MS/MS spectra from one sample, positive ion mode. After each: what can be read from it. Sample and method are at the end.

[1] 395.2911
67.055	15	C5H7+
69.070	6	C5H9+
70.066	100	C4H8N+
71.069	5
71.086	5	C5H11+
81.070	15	C6H9+
87.092	42	C4H11N2+
88.076	16	C4H10NO+
93.070	5	C7H9+
95.086	11	C7H11+
105.070	4
107.086	4	C8H11+
109.102	10	C8H13+
123.117	8	C9H15+
125.097	4	C8H13O+
147.081	7	C10H11O+
151.076	4
161.133	4	C12H17+
163.076	7	C10H11O2+
179.143	5	C12H19O+
189.113	5	C9H17O4+
199.112	4
227.180	4
229.195	5	C17H25+ loss of C5H14N2O4
245.190	9	C17H25O+ loss of C5H14N2O3
273.185	6
277.217	12	C18H29O2+ loss of C4H10N2O2
278.220	7
330.243	18	C21H32NO2+ loss of CH7NO2
359.270	30	C22H35N2O2+ loss of 2 H2O
360.254	5	C22H34NO3+ loss of H2O + NH3
360.274	6
377.258	4
377.281	42	C22H37N2O3+ loss of H2O
378.284	14
395.291	17	precursor
-> Likely formula C22H38N2O4 ([M+H]+, ion C22H39N2O4+). Retention time: 3.7 min.

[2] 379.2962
55.055	3
67.054	12	C5H7+
69.070	5	C5H9+
70.066	4
72.081	54	C4H10N+
81.070	13	C6H9+
93.070	3
95.086	4	C7H11+
109.101	5	C8H13+
123.117	6	C9H15+
129.070	3
133.101	3
145.101	3
147.081	13	C10H11O+
151.076	8	C9H11O2+
157.101	3
161.096	3
163.076	9	C10H11O2+
171.117	4
175.076	11	C11H11O2+
175.112	6	C12H15O+
189.091	4
194.118	4
203.107	5	C13H15O2+ loss of C9H24N2O
206.117	3
227.180	7
245.190	14	C17H25O+ loss of C5H14N2O2
247.206	3
255.175	7
273.185	13
290.212	11	C18H28NO2+ loss of C4H11NO
344.259	40	C22H34NO2+ loss of H2O + NH3
345.262	9
361.286	100	C22H37N2O2+ loss of H2O
362.289	25
379.296	28	precursor
-> Likely formula C22H38N2O3 ([M+H]+, ion C22H39N2O3+). Retention time: 3.8 min.

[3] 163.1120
57.070	1
105.034	25	C7H5O+ loss of C4H10
106.037	1
107.049	100	C7H7O+ loss of C4H8
108.053	7
116.071	3
135.081	58	C9H11O+ loss of C2H4
136.084	5
163.112	32	precursor
-> Ion formula C11H15O+; adduct and structure open. Retention time: 3.8 min.

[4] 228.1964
55.055	17	C4H7+ loss of C9H19NO2
67.055	29	C5H7+ loss of C8H19NO2
69.070	18	C5H9+ loss of C8H17NO2
71.050	6	C4H7O+ loss of C9H19NO
81.070	52	C6H9+ loss of C7H17NO2
83.086	44	C6H11+ loss of C7H15NO2
93.070	17	C7H9+ loss of C6H17NO2
95.086	100	C7H11+ loss of C6H15NO2
96.089	6
97.065	13	C6H9O+ loss of C7H17NO
97.101	31	C7H13+ loss of C6H13NO2
105.070	6	C8H9+ loss of C5H17NO2
107.086	12	C8H11+ loss of C5H15NO2
109.101	65	C8H13+ loss of C5H13NO2
111.081	15	C7H11O+ loss of C6H15NO
115.076	5	C6H11O2+ loss of C7H15N
119.086	26	C9H11+ loss of C4H15NO2
121.101	10	C9H13+ loss of C4H13NO2
123.081	8	C8H11O+ loss of C5H15NO
123.117	7	C9H15+ loss of C4H11NO2
129.091	6	C7H13O2+ loss of C6H13N
133.101	27	C10H13+ loss of C3H13NO2
135.117	11	C10H15+ loss of C3H11NO2
137.096	12
147.117	14	C11H15+ loss of C2H11NO2
149.060	12
149.133	8	C11H17+ loss of C2H9NO2
151.112	5	C10H15O+ loss of C3H11NO
151.149	9	C11H19+ loss of C2H7NO2
163.965	5
175.148	72	C13H19+ loss of 2 H2O + NH3
176.152	10
193.159	30	C13H21O+ loss of H2O + NH3
211.170	7	C13H23O2+ loss of NH3
212.066	9
228.196	13	precursor
-> Ion formula C13H26NO2+; adduct and structure open. Likely class: Fatty Acyls. Retention time: 3.9 min.

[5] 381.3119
55.055	3
67.055	4
69.070	17	C5H9+
72.081	52	C4H10N+
83.086	5	C6H11+
90.977	5
109.101	4
119.086	4
135.081	4	C9H11O+
147.081	4
149.097	4
151.076	14	C9H11O2+
155.944	3
157.892	3
163.076	17	C10H11O2+
176.069	3
183.808	3
186.929	3
196.041	3
201.128	3
240.862	3
247.207	5	C17H27O+ loss of C5H14N2O2
257.191	4
272.254	3
275.201	14
292.227	28	C18H30NO2+ loss of C4H11NO
293.231	4
309.256	3
346.275	38	C22H36NO2+ loss of H2O + NH3
347.278	9
350.747	3
355.802	3
363.301	100	C22H39N2O2+ loss of H2O
364.305	27
373.403	3
381.312	30	precursor
-> Likely formula C22H40N2O3 ([M+H]+, ion C22H41N2O3+). Retention time: 4.0 min.

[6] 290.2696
56.023	1
56.050	4	C3H6N+
57.070	3	C4H9+
58.066	5	C3H8N+
60.045	1
71.086	1	C5H11+
74.060	7	C3H8NO+
81.070	1
86.060	1
88.076	6	C4H10NO+
90.977	2
91.054	1
99.081	1
101.060	1
104.071	1	C4H10NO2+ loss of C12H26O
116.122	1
118.086	3	C5H12NO2+ loss of C11H24O
121.101	2	C9H13+ loss of C7H23NO3
122.081	8	C4H12NO3+ loss of C12H24
130.015	1
159.932	1
159.938	1
178.843	1
210.222	1
242.248	30	C15H32NO+ loss of CH4O2
243.252	5
244.244	1
272.259	2	C16H34NO2+ loss of H2O
290.269	100	precursor
-> Ion formula C16H36NO3+; adduct and structure open. Likely class: Organonitrogen compounds. Retention time: 4.1 min.

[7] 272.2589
57.070	4
61.961	2
81.070	3
83.086	3
85.065	2
86.060	8	C4H8NO+ loss of C12H26O
87.933	2
88.076	2
90.977	22
95.086	6	C7H11+ loss of C9H23NO2
99.892	2
100.076	14	C5H10NO+ loss of C11H24O
100.914	2
109.101	2
118.086	3
121.101	4	C9H13+ loss of C7H21NO2
133.065	2
135.095	2
139.112	2
174.900	2
192.138	5
204.956	2
208.207	3
236.200	3
254.212	8
254.248	100	C16H32NO+ loss of H2O
255.252	15
272.259	32	precursor
-> Likely formula C16H33NO2 ([M+H]+, ion C16H34NO2+). Retention time: 4.2 min.
Candidates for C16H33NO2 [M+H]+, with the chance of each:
- CCCCCCCCCCCCN1CCOC(O)C1 (in silico), p=0.11
- none of these, p=0.89

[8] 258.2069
53.011	3
57.070	5	C4H9+
61.040	5
69.070	11	C5H9+ loss of C9H19NO3
71.086	5	C5H11+ loss of C9H17NO3
72.081	6	C4H10N+ loss of C10H18O3
73.040	22
73.919	4
81.070	13	C6H9+ loss of C8H19NO3
83.086	9	C6H11+ loss of C8H17NO3
85.916	4
95.086	14	C7H11+ loss of C7H17NO3
96.081	4
97.101	6	C7H13+ loss of C7H15NO3
97.854	5
107.086	9	C8H11+ loss of C6H17NO3
111.081	7	C7H11O+ loss of C7H17NO2
121.102	7	C9H13+ loss of C5H15NO3
163.148	20	C12H19+ loss of C2H9NO3
173.133	8	C13H17+ loss of CH11NO3
180.175	27	C12H22N+ loss of C2H6O3
208.170	8	C13H22NO+ loss of CH6O2
226.181	100	C13H24NO2+ loss of CH4O
227.184	9
241.228	36
-> Likely formula C14H27NO3 ([M+H]+, ion C14H28NO3+). Retention time: 4.3 min.

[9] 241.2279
55.055	7	C4H7+ loss of C10H22N2O
57.070	8	C4H9+ loss of C10H20N2O
61.040	7
67.055	2	C5H7+ loss of C9H22N2O
69.070	17	C5H9+ loss of C9H20N2O
70.065	2	C4H8N+ loss of C10H21NO
71.086	4	C5H11+ loss of C9H18N2O
71.927	2
73.040	38	C2H5N2O+ loss of C12H24
74.937	2
81.070	4	C6H9+ loss of C8H20N2O
83.086	13	C6H11+ loss of C8H18N2O
85.065	2	C5H9O+ loss of C9H20N2
93.070	2	C7H9+ loss of C7H20N2O
93.950	2
95.086	3	C7H11+ loss of C7H18N2O
97.056	2
97.101	10	C7H13+ loss of C7H16N2O
107.085	2	C8H11+ loss of C6H18N2O
109.065	2	C7H9O+ loss of C7H20N2
109.102	2	C8H13+ loss of C6H16N2O
111.117	4	C8H15+ loss of C6H14N2O
123.081	4	C8H11O+ loss of C6H18N2
130.159	2	C8H20N+ loss of C6H9NO
152.879	2
159.969	3
163.112	2
198.222	38	C13H28N+ loss of HNCO
199.225	8
209.149	2
223.170	2
224.201	5	C14H26NO+ loss of NH3
226.081	6
241.228	100	precursor
-> Ion formula C14H29N2O+; adduct and structure open. Retention time: 4.4 min.

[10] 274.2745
53.958	3
56.928	4
60.045	19	C2H6NO+
67.055	6	C5H7+
69.070	4	C5H9+
88.076	5	C4H10NO+ loss of C12H26O
90.977	10
95.086	12	C7H11+ loss of C9H25NO2
98.972	4
106.086	5	C4H12NO2+ loss of C12H24
111.081	5	C7H11O+ loss of C9H25NO
121.101	8	C9H13+ loss of C7H23NO2
123.117	4	C9H15+ loss of C7H21NO2
125.832	4
130.944	3
135.081	6
159.117	5
172.109	4
212.126	5
226.254	7	C15H32N+ loss of CH4O2
256.264	24	C16H34NO+ loss of H2O
274.274	100	precursor
-> Ion formula C16H36NO2+; adduct and structure open. Retention time: 4.4 min.

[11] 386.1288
92.050	7	C6H6N+
95.006	4
108.045	7	C6H6NO+
118.046	4
125.059	5
156.012	14	C6H6NO2S+
202.097	7	C11H12N3O+ loss of C7H8N2O2S
229.109	68	C12H13N4O+ loss of C6H7NO2S
230.117	23	C12H14N4O+•
231.124	34	C12H15N4O+ loss of C6H5NO2S
245.850	5
293.071	6	C12H13N4O3S+ loss of C6H7N
352.782	4
356.270	5
386.129	100	precursor
-> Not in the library, but it fragments like Sulfapyrazole (Cc1cc(NS(=O)(=O)c2ccc(N)cc2)n(-c2ccccc2)n1) offset by +57.0215 = +C2H3NO. Ion C18H20N5O3S+, neutral C18H19N5O3S. Treat the relationship as a lead only. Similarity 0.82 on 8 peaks. Retention time: 4.4 min.

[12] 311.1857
57.070	11	C4H9+
61.082	1
67.055	1
69.905	1
75.937	1
90.977	3
93.070	2
95.086	2
97.065	1
105.878	1
107.967	2
111.044	2
113.096	1
121.101	3
123.042	2
125.908	1
131.869	1
153.055	8	C8H9O3+ loss of C9H18O2
156.077	2
181.050	5	C9H9O4+ loss of C8H18O
181.122	2
182.984	1
191.107	4
192.111	1
209.117	100	C12H17O3+ loss of C5H10O2
210.121	12
237.112	76	C13H17O4+ loss of C4H10O
238.116	13
248.901	2
255.123	14	C13H19O5+ loss of C4H8
256.126	2
275.202	1
293.175	7	C17H25O4+ loss of H2O
311.186	6	precursor
-> Ion formula probably C17H27O5+. Retention time: 4.4 min.

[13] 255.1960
57.070	11	C4H9+ loss of C11H18O3
67.055	12	C5H7+ loss of C10H20O3
69.070	31	C5H9+ loss of C10H18O3
81.070	17	C6H9+ loss of C9H18O3
83.086	22	C6H11+ loss of C9H16O3
85.065	20	C5H9O+ loss of C10H18O2
95.086	50	C7H11+ loss of C8H16O3
107.086	41	C8H11+ loss of C7H16O3
109.101	90	C8H13+ loss of C7H14O3
111.081	15	C7H11O+ loss of C8H16O2
113.060	22	C6H9O2+ loss of C9H18O
113.096	12	C7H13O+ loss of C8H14O2
120.987	10
121.101	51	C9H13+ loss of C6H14O3
123.081	24	C8H11O+ loss of C7H16O2
125.096	17	C8H13O+ loss of C7H14O2
128.954	11
135.117	41	C10H15+ loss of C5H12O3
137.096	24	C9H13O+ loss of C6H14O2
139.112	11	C9H15O+ loss of C6H12O2
149.060	28
151.112	19	C10H15O+ loss of C5H12O2
161.133	30	C12H17+ loss of C3H10O3
163.148	13	C12H19+ loss of C3H8O3
173.133	11	C13H17+ loss of C2H10O3
175.149	12	C13H19+ loss of C2H8O3
177.164	33	C13H21+ loss of C2H6O3
179.143	24	C12H19O+ loss of C3H8O2
191.180	69	C14H23+ loss of CH2O2 + H2O
201.164	19	C15H21+ loss of 3 H2O
209.118	19
212.201	11
219.175	35	C15H23O+ loss of 2 H2O
232.929	14
237.185	100	C15H25O2+ loss of H2O
238.189	13
-> Ion formula C15H27O3+; adduct and structure open. Retention time: 4.4 min.

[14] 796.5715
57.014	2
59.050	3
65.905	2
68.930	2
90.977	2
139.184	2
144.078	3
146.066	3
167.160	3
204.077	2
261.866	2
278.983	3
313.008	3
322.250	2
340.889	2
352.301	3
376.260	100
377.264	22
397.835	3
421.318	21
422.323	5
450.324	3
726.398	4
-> No annotation. Retention time: 4.5 min.

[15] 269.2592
55.055	4	C4H7+
57.070	7	C4H9+
58.066	2
60.045	2
61.040	13
62.972	2
67.055	3
69.070	9	C5H9+
71.086	6	C5H11+ loss of C11H22N2O
73.040	77	C2H5N2O+ loss of C14H28
81.070	3
82.917	2
83.086	11	C6H11+ loss of C10H22N2O
97.065	3
97.101	13	C7H13+ loss of C9H20N2O
103.854	2
109.101	2
111.117	4	C8H15+ loss of C8H18N2O
123.080	2
132.987	3
149.060	3
159.810	2
159.963	2
219.162	2
226.253	7	C15H32N+ loss of HNCO
252.232	3	C16H30NO+ loss of NH3
269.259	100	precursor
-> Likely formula C16H32N2O ([M+H]+, ion C16H33N2O+). Retention time: 4.6 min.

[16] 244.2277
55.055	5	C4H7+ loss of C10H23NO2
57.070	9	C4H9+ loss of C10H21NO2
62.061	51	C2H8NO+ loss of C12H22O
69.070	31	C5H9+ loss of C9H21NO2
71.086	5	C5H11+ loss of C9H19NO2
81.070	13	C6H9+ loss of C8H21NO2
83.086	16	C6H11+ loss of C8H19NO2
85.065	12	C5H9O+ loss of C9H21NO
90.977	9
93.070	4	C7H9+ loss of C7H21NO2
95.086	56	C7H11+ loss of C7H19NO2
97.101	7	C7H13+ loss of C7H17NO2
99.081	13	C6H11O+ loss of C8H19NO
107.086	22	C8H11+ loss of C6H19NO2
107.967	16
109.101	43	C8H13+ loss of C6H17NO2
111.117	6	C8H15+ loss of C6H15NO2
121.101	36	C9H13+ loss of C5H17NO2
122.105	5
123.117	31	C9H15+ loss of C5H15NO2
125.096	6	C8H13O+ loss of C6H17NO
127.112	12	C8H15O+ loss of C6H15NO
135.117	29
149.133	30	C11H17+ loss of C3H13NO2
150.136	5
151.148	56	C11H19+ loss of C3H11NO2
152.152	10
167.106	4
169.086	5
191.180	100	C14H23+ loss of 2 H2O + NH3
192.183	14
209.190	5	C14H25O+ loss of H2O + NH3
226.180	11
227.201	69	C14H27O2+ loss of NH3
228.204	11
244.228	7	precursor
-> NAE 12:0, C14H29NO2, [M+H]+; N-acylethanolamine by its class-specific fragments. The spectrum gives chain length, not branching or attachment site. Retention time: 4.7 min.

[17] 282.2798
50.986	2
55.055	6	C4H7+
56.050	10	C3H6N+
57.070	7	C4H9+
67.055	4	C5H7+
69.070	8	C5H9+
78.941	3
81.070	9	C6H9+
82.065	3	C5H8N+
83.086	9	C6H11+ loss of C12H25NO
84.980	3
89.060	4
93.070	4	C7H9+ loss of C11H27NO
95.086	15	C7H11+ loss of C11H25NO
96.101	3
97.101	4	C7H13+ loss of C11H23NO
107.086	4	C8H11+ loss of C10H25NO
109.101	8	C8H13+ loss of C10H23NO
125.096	3	C8H13O+ loss of C10H23N
128.893	3
129.871	3
129.965	3
163.076	5
167.872	3
196.133	4
222.814	4
230.206	3
252.269	9	C17H34N+ loss of CH2O
264.269	11	C18H34N+ loss of H2O
265.217	6
269.201	4
282.280	100	precursor
-> Ion formula C18H36NO+; adduct and structure open. Retention time: 4.7 min.

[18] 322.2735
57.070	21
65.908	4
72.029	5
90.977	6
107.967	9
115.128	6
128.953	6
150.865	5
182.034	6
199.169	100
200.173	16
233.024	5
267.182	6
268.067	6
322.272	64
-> No annotation. Retention time: 4.8 min.

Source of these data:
Sample origin: Mus musculus
Acquired on: Q Exactive
This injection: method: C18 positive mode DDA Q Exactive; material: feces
Data set: Maternal Infant Mouse Antibiotics
Accession: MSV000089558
